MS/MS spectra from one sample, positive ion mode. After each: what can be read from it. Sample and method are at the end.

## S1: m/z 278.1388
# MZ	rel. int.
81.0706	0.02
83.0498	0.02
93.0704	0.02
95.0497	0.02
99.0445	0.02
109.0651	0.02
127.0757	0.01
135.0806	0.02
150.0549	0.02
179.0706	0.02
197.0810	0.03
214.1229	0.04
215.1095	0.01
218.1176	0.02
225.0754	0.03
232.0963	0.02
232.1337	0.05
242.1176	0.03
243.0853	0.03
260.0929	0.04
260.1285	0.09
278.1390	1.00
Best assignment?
Ion formula C15H20NO4+; adduct and structure open. (p = 0.98). Observed at 2.0 min.
Peak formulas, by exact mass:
  81.0706: C6H9+
  83.0498: C5H7O+
  93.0704: C7H9+
  95.0497: C6H7O+
  99.0445: C5H7O2+
  109.0651: C7H9O+
  127.0757: C7H11O2+
  150.0549: C8H8NO2+
  179.0706: C10H11O3+
  197.0810: C10H13O4+
  214.1229: C14H16NO+
  218.1176: C13H16NO2+
  232.0963: C13H14NO3+
  232.1337: C14H18NO2+
  242.1176: C15H16NO2+
  260.1285: C15H18NO3+
  278.1390: C15H20NO4+ precursor

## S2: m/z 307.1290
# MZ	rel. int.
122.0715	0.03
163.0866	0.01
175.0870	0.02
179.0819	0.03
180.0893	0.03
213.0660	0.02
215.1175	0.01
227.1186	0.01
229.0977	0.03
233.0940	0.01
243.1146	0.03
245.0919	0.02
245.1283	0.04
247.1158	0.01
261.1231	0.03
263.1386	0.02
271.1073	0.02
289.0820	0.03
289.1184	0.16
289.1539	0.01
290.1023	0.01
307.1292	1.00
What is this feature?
Ion formula C15H19N2O5+; adduct and structure open. (p = 1.00). Observed at 2.1 min.
Peak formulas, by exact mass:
  163.0866: C9H11N2O+
  175.0870: C10H11N2O+
  179.0819: C9H11N2O2+
  180.0893: C9H12N2O2+•
  213.0660: C12H9N2O2+
  215.1175: C13H15N2O+
  227.1186: C14H15N2O+
  229.0977: C13H13N2O2+
  245.0919: C13H13N2O3+
  245.1283: C14H17N2O2+
  261.1231: C14H17N2O3+
  263.1386: C14H19N2O3+
  271.1073: C15H15N2O3+
  289.1184: C15H17N2O4+
  290.1023: C15H16NO5+
  307.1292: C15H19N2O5+ precursor

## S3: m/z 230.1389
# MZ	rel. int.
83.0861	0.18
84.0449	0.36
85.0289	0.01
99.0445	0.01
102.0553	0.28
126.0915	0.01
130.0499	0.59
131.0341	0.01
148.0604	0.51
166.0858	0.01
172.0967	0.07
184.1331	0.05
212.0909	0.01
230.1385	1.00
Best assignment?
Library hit: OC(=O)C(CCC(=O)O)NC1CCCCC1; C11H19NO4; [M+H]+. Observed at 1.9 min.
Peak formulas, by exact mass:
  83.0861: C6H11+
  84.0449: C4H6NO+
  102.0553: C4H8NO2+
  130.0499: C5H8NO3+
  131.0341: C5H7O4+
  148.0604: C5H10NO4+
  184.1331: C10H18NO2+
  230.1385: C11H20NO4+ precursor

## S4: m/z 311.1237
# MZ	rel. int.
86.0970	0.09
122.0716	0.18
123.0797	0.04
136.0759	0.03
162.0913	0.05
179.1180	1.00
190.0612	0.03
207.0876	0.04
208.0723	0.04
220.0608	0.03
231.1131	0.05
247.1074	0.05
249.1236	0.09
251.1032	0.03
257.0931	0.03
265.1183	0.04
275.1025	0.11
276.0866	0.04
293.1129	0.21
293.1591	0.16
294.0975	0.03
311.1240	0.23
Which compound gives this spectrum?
Ion C14H19N2O6+, likely [M+H]+ of C14H18N2O6; structure open. (p = 0.97). Observed at 2.0 min.
Peak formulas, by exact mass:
  86.0970: C5H12N+
  162.0913: C10H12NO+
  179.1180: C10H15N2O+
  231.1131: C13H15N2O2+
  247.1074: C13H15N2O3+
  249.1236: C13H17N2O3+
  275.1025: C14H15N2O4+
  293.1129: C14H17N2O5+
  311.1240: C14H19N2O6+ precursor

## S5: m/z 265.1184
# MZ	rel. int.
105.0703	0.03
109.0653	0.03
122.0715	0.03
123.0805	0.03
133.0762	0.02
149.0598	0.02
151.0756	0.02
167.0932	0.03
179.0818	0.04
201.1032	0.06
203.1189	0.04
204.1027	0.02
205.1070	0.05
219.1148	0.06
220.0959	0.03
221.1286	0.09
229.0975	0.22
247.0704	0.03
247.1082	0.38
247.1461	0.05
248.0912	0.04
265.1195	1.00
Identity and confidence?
Ion formula C13H17N2O4+; adduct and structure open. (p = 1.00). Observed at 2.0 min.
Peak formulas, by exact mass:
  105.0703: C8H9+
  109.0653: C7H9O+
  133.0762: C8H9N2+
  149.0598: C9H9O2+
  151.0756: C9H11O2+
  179.0818: C9H11N2O2+
  201.1032: C12H13N2O+
  203.1189: C12H15N2O+
  204.1027: C12H14NO2+
  221.1286: C12H17N2O2+
  229.0975: C13H13N2O2+
  247.1082: C13H15N2O3+
  248.0912: C13H14NO4+
  265.1195: C13H17N2O4+ precursor

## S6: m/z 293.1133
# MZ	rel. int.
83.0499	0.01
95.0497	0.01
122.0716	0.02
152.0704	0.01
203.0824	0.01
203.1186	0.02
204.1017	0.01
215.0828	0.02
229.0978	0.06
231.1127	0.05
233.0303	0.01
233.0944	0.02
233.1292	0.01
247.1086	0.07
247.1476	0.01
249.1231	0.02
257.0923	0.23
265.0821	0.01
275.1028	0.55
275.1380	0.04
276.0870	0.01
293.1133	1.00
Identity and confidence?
Ion formula C14H17N2O5+; adduct and structure open. (p = 1.00). Observed at 2.0 min.
Peak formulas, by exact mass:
  229.0978: C13H13N2O2+
  231.1127: C13H15N2O2+
  247.1086: C13H15N2O3+
  249.1231: C13H17N2O3+
  257.0923: C14H13N2O3+
  275.1028: C14H15N2O4+
  293.1133: C14H17N2O5+ precursor

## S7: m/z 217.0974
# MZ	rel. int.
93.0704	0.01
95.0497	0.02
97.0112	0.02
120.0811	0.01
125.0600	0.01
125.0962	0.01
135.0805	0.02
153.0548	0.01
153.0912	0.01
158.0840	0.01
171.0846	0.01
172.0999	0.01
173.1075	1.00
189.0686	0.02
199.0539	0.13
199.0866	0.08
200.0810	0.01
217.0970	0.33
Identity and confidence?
Ion C12H13N2O2+, likely [M+H]+ of C12H12N2O2; structure open. (p = 0.89). Observed at 1.9 min.
Peak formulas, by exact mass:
  173.1075: C11H13N2+
  199.0866: C12H11N2O+
  217.0970: C12H13N2O2+ precursor

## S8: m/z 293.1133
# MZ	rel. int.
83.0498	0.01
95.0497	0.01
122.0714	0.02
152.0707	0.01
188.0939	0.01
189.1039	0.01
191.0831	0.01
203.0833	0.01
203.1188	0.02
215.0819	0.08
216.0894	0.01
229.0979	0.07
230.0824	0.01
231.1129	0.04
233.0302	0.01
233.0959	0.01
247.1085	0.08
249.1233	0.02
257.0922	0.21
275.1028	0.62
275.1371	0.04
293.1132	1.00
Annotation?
Ion formula C14H17N2O5+; adduct and structure open. (p = 1.00) Possibly an in-source product of S4. Observed at 1.9 min.
Peak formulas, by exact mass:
  215.0819: C12H11N2O2+
  229.0979: C13H13N2O2+
  231.1129: C13H15N2O2+
  247.1085: C13H15N2O3+
  257.0922: C14H13N2O3+
  275.1028: C14H15N2O4+
  293.1132: C14H17N2O5+ precursor

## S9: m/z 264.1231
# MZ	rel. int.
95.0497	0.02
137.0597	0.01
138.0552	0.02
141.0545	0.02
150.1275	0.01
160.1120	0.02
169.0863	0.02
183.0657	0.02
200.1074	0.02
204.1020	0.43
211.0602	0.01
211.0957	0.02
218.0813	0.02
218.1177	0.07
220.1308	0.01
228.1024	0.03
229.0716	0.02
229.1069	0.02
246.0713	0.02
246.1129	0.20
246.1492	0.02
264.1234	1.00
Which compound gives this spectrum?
Ion formula C14H18NO4+; adduct and structure open. (p = 0.99). Observed at 2.0 min.
Peak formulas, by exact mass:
  95.0497: C6H7O+
  160.1120: C11H14N+
  183.0657: C9H11O4+
  200.1074: C13H14NO+
  204.1020: C12H14NO2+
  218.1177: C13H16NO2+
  228.1024: C14H14NO2+
  246.1129: C14H16NO3+
  264.1234: C14H18NO4+ precursor

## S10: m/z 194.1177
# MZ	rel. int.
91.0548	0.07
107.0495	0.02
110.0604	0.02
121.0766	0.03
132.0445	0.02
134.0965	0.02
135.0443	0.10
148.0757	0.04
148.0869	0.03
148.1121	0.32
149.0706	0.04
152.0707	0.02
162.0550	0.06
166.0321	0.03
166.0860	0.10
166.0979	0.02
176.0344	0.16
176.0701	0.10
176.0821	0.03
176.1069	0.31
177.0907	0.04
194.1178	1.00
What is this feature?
Ion C11H16NO2+, likely [M+H]+ of C11H15NO2; structure open. (p = 0.93). Observed at 2.0 min.
Peak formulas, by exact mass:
  91.0548: C7H7+
  107.0495: C7H7O+
  110.0604: C6H8NO+
  132.0445: C8H6NO+
  134.0965: C9H12N+
  135.0443: C8H7O2+
  148.0757: C9H10NO+
  148.1121: C10H14N+
  152.0707: C8H10NO2+
  166.0860: C9H12NO2+
  176.1069: C11H14NO+
  177.0907: C11H13O2+
  194.1178: C11H16NO2+ precursor

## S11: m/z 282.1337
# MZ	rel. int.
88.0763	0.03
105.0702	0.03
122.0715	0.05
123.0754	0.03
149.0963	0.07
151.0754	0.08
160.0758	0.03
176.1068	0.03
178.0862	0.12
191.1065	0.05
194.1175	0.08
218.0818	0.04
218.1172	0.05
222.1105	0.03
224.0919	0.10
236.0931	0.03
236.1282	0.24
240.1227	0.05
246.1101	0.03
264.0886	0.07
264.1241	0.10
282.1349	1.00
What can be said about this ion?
Ion C14H20NO5+, likely [M+H]+ of C14H19NO5; structure open. (p = 0.92). Observed at 1.8 min.
Peak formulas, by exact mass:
  88.0763: C4H10NO+
  105.0702: C8H9+
  151.0754: C9H11O2+
  160.0758: C10H10NO+
  176.1068: C11H14NO+
  178.0862: C10H12NO2+
  191.1065: C12H15O2+
  194.1175: C11H16NO2+
  218.0818: C12H12NO3+
  218.1172: C13H16NO2+
  224.0919: C11H14NO4+
  236.1282: C13H18NO3+
  240.1227: C12H18NO4+
  264.1241: C14H18NO4+
  282.1349: C14H20NO5+ precursor

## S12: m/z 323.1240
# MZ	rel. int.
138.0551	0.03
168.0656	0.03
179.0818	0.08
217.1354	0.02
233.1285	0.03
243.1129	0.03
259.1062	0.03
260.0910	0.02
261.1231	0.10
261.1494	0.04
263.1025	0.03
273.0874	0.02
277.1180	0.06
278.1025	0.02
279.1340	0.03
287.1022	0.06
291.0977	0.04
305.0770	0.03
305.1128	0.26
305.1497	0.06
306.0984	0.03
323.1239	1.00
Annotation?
Ion formula C15H19N2O6+; adduct and structure open. (p = 0.99). Observed at 2.0 min.
Peak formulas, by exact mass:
  138.0551: C7H8NO2+
  168.0656: C8H10NO3+
  179.0818: C9H11N2O2+
  233.1285: C13H17N2O2+
  243.1129: C14H15N2O2+
  259.1062: C11H17NO6+•
  261.1231: C14H17N2O3+
  263.1025: C13H15N2O4+
  273.0874: C14H13N2O4+
  277.1180: C14H17N2O4+
  278.1025: C14H16NO5+
  279.1340: C14H19N2O4+
  287.1022: C15H15N2O4+
  291.0977: C14H15N2O5+
  305.1128: C15H17N2O5+
  306.0984: C15H16NO6+
  323.1239: C15H19N2O6+ precursor

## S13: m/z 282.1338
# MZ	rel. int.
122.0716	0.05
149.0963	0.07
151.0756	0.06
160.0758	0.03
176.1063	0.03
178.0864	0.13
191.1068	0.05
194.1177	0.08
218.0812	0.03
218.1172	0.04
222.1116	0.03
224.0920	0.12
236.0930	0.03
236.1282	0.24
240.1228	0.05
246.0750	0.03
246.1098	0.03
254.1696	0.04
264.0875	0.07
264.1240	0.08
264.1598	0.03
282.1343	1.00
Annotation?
Ion C14H20NO5+, likely [M+H]+ of C14H19NO5; structure open. (p = 0.92). Observed at 1.9 min.
Peak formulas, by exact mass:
  151.0756: C9H11O2+
  160.0758: C10H10NO+
  176.1063: C11H14NO+
  178.0864: C10H12NO2+
  191.1068: C12H15O2+
  194.1177: C11H16NO2+
  218.0812: C12H12NO3+
  218.1172: C13H16NO2+
  224.0920: C11H14NO4+
  236.1282: C13H18NO3+
  240.1228: C12H18NO4+
  264.1240: C14H18NO4+
  282.1343: C14H20NO5+ precursor
Ranked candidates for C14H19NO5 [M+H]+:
  CC(=O)C=CC=C(C)C1CNC(C(=O)O)C1CC(=O)O (in silico), p=0.22
  other, p=0.78

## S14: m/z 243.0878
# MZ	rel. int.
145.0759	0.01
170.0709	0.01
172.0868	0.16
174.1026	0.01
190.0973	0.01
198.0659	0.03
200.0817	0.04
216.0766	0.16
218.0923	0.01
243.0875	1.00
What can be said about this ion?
C12H10N4O2, seen as [M+H]+. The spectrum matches lumichrome, Cc1cc2nc3[nH]c(=O)[nH]c(=O)c3nc2cc1C (MSI level 2). Class: Organoheterocyclic compounds > Pteridines and derivatives. Observed at 1.8 min.
Peak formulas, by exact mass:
  172.0868: C10H10N3+
  198.0659: C11H8N3O+
  200.0817: C11H10N3O+
  216.0766: C11H10N3O2+
  243.0875: C12H11N4O2+ precursor

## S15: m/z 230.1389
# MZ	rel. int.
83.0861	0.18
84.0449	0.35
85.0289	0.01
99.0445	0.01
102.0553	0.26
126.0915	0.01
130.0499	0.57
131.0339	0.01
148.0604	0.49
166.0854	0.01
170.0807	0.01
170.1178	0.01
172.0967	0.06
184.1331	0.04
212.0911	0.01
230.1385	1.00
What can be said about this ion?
C11H19NO4, [M+H]+, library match (level 2). SMILES O=C(O)CCC(NC1CCCCC1)C(=O)O. Observed at 1.8 min.
Peak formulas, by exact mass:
  83.0861: C6H11+
  84.0449: C4H6NO+
  102.0553: C4H8NO2+
  130.0499: C5H8NO3+
  131.0339: C5H7O4+
  148.0604: C5H10NO4+
  184.1331: C10H18NO2+
  230.1385: C11H20NO4+ precursor

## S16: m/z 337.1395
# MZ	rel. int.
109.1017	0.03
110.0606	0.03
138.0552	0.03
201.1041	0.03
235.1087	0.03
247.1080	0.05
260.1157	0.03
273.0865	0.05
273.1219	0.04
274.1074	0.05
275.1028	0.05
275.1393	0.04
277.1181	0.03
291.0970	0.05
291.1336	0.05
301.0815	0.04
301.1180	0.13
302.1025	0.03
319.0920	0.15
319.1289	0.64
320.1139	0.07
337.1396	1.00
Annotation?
Best ion formula, uncertain: C16H21N2O6+. (p = 0.85). Observed at 2.0 min.
Peak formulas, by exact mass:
  109.1017: C8H13+
  110.0606: C6H8NO+
  138.0552: C7H8NO2+
  235.1087: C12H15N2O3+
  247.1080: C13H15N2O3+
  273.0865: C14H13N2O4+
  274.1074: C15H16NO4+
  275.1028: C14H15N2O4+
  275.1393: C15H19N2O3+
  277.1181: C14H17N2O4+
  291.0970: C14H15N2O5+
  291.1336: C15H19N2O4+
  301.1180: C16H17N2O4+
  302.1025: C16H16NO5+
  319.1289: C16H19N2O5+
  320.1139: C16H18NO6+
  337.1396: C16H21N2O6+ precursor

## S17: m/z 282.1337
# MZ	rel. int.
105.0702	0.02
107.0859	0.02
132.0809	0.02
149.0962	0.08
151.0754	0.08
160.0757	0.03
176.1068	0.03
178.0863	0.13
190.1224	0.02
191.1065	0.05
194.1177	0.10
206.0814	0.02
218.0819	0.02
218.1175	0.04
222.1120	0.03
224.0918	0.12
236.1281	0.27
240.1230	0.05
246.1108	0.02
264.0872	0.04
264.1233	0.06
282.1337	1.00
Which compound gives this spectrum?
Ion C14H20NO5+, likely [M+H]+ of C14H19NO5; structure open. Likely class: Carboxylic acids and derivatives. (p = 0.95). Observed at 2.0 min.
Peak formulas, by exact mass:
  105.0702: C8H9+
  107.0859: C8H11+
  132.0809: C9H10N+
  151.0754: C9H11O2+
  160.0757: C10H10NO+
  176.1068: C11H14NO+
  178.0863: C10H12NO2+
  190.1224: C12H16NO+
  191.1065: C12H15O2+
  194.1177: C11H16NO2+
  206.0814: C11H12NO3+
  218.0819: C12H12NO3+
  218.1175: C13H16NO2+
  222.1120: C12H16NO3+
  224.0918: C11H14NO4+
  236.1281: C13H18NO3+
  240.1230: C12H18NO4+
  264.1233: C14H18NO4+
  282.1337: C14H20NO5+ precursor
Ranked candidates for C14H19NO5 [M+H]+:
  CC(=O)C=CC=C(C)C1CNC(C(=O)O)C1CC(=O)O (in silico), p=0.22
  other, p=0.78

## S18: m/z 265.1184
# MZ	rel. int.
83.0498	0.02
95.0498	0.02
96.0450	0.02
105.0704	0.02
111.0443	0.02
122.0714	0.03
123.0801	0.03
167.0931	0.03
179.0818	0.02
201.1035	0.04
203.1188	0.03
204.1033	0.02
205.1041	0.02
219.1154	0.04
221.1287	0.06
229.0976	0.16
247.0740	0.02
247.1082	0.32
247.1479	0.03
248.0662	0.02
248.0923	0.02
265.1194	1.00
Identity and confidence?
Ion formula C13H17N2O4+; adduct and structure open. (p = 1.00). Observed at 1.9 min.
Peak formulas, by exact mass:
  83.0498: C5H7O+
  95.0498: C6H7O+
  96.0450: C5H6NO+
  105.0704: C8H9+
  111.0443: C6H7O2+
  179.0818: C9H11N2O2+
  203.1188: C12H15N2O+
  221.1287: C12H17N2O2+
  229.0976: C13H13N2O2+
  247.1082: C13H15N2O3+
  248.0923: C13H14NO4+
  265.1194: C13H17N2O4+ precursor

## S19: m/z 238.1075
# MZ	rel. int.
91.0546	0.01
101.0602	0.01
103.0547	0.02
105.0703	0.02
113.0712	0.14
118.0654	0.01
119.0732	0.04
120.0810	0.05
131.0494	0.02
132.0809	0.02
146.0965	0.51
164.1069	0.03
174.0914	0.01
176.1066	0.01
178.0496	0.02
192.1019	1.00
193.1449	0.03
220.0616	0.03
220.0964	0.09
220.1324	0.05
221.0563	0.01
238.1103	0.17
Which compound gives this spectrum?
Ion C12H16NO4+, likely [M+H]+ of C12H15NO4; structure open. Likely class: Carboxylic acids and derivatives. (p = 0.98). Observed at 2.0 min.
Peak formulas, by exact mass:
  120.0810: C8H10N+
  146.0965: C10H12N+
  192.1019: C11H14NO2+
  220.0964: C12H14NO3+
  238.1103: C12H16NO4+ precursor
Ranked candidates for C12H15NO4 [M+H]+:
  1-carboxyethylphenylalanine, CC(NC(Cc1ccccc1)C(=O)O)C(=O)O, p=0.30
  other, p=0.70

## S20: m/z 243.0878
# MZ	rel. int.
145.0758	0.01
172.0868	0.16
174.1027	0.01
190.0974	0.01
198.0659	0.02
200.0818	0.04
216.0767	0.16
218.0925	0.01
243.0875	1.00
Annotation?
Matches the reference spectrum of lumichrome. Formula C12H10N4O2, ion [M+H]+, structure Cc1cc2nc3[nH]c(=O)[nH]c(=O)c3nc2cc1C. Compound class: Organoheterocyclic compounds / Pteridines and derivatives. Observed at 1.9 min.
Peak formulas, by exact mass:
  172.0868: C10H10N3+
  198.0659: C11H8N3O+
  200.0818: C11H10N3O+
  216.0767: C11H10N3O2+
  243.0875: C12H11N4O2+ precursor

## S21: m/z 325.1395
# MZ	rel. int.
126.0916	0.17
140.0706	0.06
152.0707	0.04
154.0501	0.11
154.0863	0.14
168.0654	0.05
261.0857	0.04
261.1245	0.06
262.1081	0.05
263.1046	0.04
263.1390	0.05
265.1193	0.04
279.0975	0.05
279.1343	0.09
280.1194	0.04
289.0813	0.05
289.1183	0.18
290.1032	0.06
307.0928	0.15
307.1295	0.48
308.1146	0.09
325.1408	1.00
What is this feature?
Ion C15H21N2O6+, likely [M+H]+ of C15H20N2O6; structure open. (p = 0.72). Observed at 1.9 min.
Peak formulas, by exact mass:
  126.0916: C7H12NO+
  140.0706: C7H10NO2+
  152.0707: C8H10NO2+
  154.0501: C7H8NO3+
  154.0863: C8H12NO2+
  168.0654: C8H10NO3+
  261.1245: C14H17N2O3+
  262.1081: C14H16NO4+
  263.1390: C14H19N2O3+
  265.1193: C13H17N2O4+
  279.0975: C13H15N2O5+
  279.1343: C14H19N2O4+
  289.1183: C15H17N2O4+
  290.1032: C15H16NO5+
  307.1295: C15H19N2O5+
  325.1408: C15H21N2O6+ precursor

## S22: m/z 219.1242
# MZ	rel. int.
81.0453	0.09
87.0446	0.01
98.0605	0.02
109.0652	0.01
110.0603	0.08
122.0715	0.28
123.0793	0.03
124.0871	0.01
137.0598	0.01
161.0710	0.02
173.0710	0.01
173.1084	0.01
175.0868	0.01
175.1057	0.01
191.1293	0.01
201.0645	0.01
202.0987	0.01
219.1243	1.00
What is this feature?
Ion formula C11H15N4O+; adduct and structure open. Likely class: Diazines. (p = 1.00). Observed at 2.0 min.
Peak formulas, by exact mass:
  81.0453: C4H5N2+
  98.0605: C5H8NO+
  110.0603: C6H8NO+
  122.0715: C6H8N3+
  161.0710: C9H9N2O+
  219.1243: C11H15N4O+ precursor

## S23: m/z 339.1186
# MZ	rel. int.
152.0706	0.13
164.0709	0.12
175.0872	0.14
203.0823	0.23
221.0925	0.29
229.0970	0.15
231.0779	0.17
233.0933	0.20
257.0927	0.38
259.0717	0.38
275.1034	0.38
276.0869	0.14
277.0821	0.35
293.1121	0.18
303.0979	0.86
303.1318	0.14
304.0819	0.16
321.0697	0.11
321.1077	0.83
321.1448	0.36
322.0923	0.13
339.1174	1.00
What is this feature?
Ion C15H19N2O7+, likely [M+H]+ of C15H18N2O7; structure open. (p = 0.71). Observed at 2.0 min.
Peak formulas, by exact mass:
  152.0706: C8H10NO2+
  164.0709: C9H10NO2+
  175.0872: C10H11N2O+
  203.0823: C11H11N2O2+
  221.0925: C11H13N2O3+
  229.0970: C13H13N2O2+
  233.0933: C12H13N2O3+
  257.0927: C14H13N2O3+
  259.0717: C13H11N2O4+
  275.1034: C14H15N2O4+
  276.0869: C14H14NO5+
  277.0821: C13H13N2O5+
  303.0979: C15H15N2O5+
  304.0819: C15H14NO6+
  321.1077: C15H17N2O6+
  322.0923: C15H16NO7+
  339.1174: C15H19N2O7+ precursor

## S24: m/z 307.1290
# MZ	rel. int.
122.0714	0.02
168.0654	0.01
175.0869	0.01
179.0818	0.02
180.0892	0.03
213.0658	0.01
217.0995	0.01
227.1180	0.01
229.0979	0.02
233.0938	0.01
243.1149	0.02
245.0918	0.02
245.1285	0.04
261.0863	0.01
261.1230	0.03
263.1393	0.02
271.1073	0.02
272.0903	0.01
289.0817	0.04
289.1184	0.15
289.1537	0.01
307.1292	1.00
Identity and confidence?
Ion formula C15H19N2O5+; adduct and structure open. (p = 1.00). Observed at 2.0 min.
Peak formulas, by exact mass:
  168.0654: C8H10NO3+
  175.0869: C10H11N2O+
  179.0818: C9H11N2O2+
  180.0892: C9H12N2O2+•
  213.0658: C12H9N2O2+
  227.1180: C14H15N2O+
  229.0979: C13H13N2O2+
  245.0918: C13H13N2O3+
  245.1285: C14H17N2O2+
  261.0863: C13H13N2O4+
  261.1230: C14H17N2O3+
  263.1393: C14H19N2O3+
  271.1073: C15H15N2O3+
  289.1184: C15H17N2O4+
  307.1292: C15H19N2O5+ precursor

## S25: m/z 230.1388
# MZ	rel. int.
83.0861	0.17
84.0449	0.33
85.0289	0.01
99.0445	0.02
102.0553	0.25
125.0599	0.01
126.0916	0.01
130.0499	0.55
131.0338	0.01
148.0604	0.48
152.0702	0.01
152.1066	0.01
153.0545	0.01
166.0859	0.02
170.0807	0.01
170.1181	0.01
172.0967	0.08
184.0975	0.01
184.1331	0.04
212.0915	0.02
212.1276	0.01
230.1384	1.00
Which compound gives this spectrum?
Level 2: C11H19NO4 | [M+H]+ | O=C(O)CCC(NC1CCCCC1)C(=O)O. Observed at 2.0 min.
Peak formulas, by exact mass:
  83.0861: C6H11+
  84.0449: C4H6NO+
  102.0553: C4H8NO2+
  130.0499: C5H8NO3+
  131.0338: C5H7O4+
  148.0604: C5H10NO4+
  184.1331: C10H18NO2+
  230.1384: C11H20NO4+ precursor

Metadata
Source given for the study: Bacillariophyta
Instrument: Q Exactive
Preparation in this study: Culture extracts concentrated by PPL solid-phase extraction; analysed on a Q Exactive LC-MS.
Extract: PPL solid-phase extraction
Data set: Non-targeted metabolomics of diatom culture extracts
Accession: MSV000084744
